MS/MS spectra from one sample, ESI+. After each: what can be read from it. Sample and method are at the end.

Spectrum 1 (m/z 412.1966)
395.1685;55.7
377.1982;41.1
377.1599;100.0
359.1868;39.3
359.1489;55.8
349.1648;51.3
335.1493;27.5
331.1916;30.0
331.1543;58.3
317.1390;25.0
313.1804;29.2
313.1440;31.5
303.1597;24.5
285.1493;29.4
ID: C20H30NO8+; most likely C20H26O8 as [M+NH4]+. No structure assigned. (p = 0.97). tR 6.7 min.
Peaks: m/z 377.1599 C20H25O7+ loss of H2O + NH3 | m/z 359.1489 C20H23O6+ loss of 2 H2O + NH3 | m/z 349.1648 C19H25O6+ loss of CH5NO2 | m/z 335.1493 C18H23O6+ loss of C2H7NO2 | m/z 331.1543 C19H23O5+ loss of CH7NO3 | m/z 317.1390 C18H21O5+ loss of C2H9NO3 | m/z 313.1440 C19H21O4+ loss of CH9NO4 | m/z 303.1597 C18H23O4+ loss of C2H7NO4 | m/z 285.1493 C18H21O3+ loss of C2H9NO5

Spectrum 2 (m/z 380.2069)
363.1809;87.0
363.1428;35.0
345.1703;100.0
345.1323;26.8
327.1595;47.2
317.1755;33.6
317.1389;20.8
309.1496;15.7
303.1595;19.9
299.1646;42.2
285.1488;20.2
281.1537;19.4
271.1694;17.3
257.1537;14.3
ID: C20H30NO6+; most likely C20H26O6 as [M+NH4]+. No structure assigned. (p = 0.97). tR 6.7 min.
Peaks: m/z 363.1809 C20H27O6+ loss of NH3 | m/z 345.1703 C20H25O5+ loss of H2O + NH3 | m/z 327.1595 C20H23O4+ loss of 2 H2O + NH3 | m/z 317.1755 C19H25O4+ loss of CH5NO2 | m/z 317.1389 C18H21O5+ loss of C2H9NO | m/z 309.1496 C20H21O3+ loss of H9NO3 | m/z 303.1595 C18H23O4+ loss of C2H7NO2 | m/z 299.1646 C19H23O3+ loss of CH7NO3 | m/z 285.1488 C18H21O3+ loss of C2H9NO3 | m/z 281.1537 C19H21O2+ loss of CH9NO4 | m/z 271.1694 C18H23O2+ loss of C2H7NO4 | m/z 257.1537 C17H21O2+ loss of C3H9NO4

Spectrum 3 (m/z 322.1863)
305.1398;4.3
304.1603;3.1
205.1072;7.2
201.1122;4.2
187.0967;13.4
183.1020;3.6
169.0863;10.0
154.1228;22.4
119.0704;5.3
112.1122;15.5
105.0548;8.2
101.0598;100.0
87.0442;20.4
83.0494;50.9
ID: Composition C14H28NO7+; not identified further. (p = 1.00). tR 6.7 min.
Peaks: m/z 205.1072 C9H17O5+ loss of C5H11NO2 | m/z 201.1122 C10H17O4+ loss of C4H11NO3 | m/z 187.0967 C9H15O4+ loss of C5H13NO3 | m/z 169.0863 C9H13O3+ loss of C5H15NO4 | m/z 154.1228 C9H16NO+ loss of C5H12O6 | m/z 119.0704 C5H11O3+ | m/z 105.0548 C4H9O3+ | m/z 101.0598 C5H9O2+ | m/z 87.0442 C4H7O2+ | m/z 83.0494 C5H7O+

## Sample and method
Source given for the study: environmental samples
Mass spectrometer: Q Exactive
Study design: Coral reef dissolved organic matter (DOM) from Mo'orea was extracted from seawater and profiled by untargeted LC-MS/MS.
Method: Q Exactive LC-MS/MS, PPL extract
Setting: coral reef, Mo'orea
Material: seawater DOM (PPL extract)
Title: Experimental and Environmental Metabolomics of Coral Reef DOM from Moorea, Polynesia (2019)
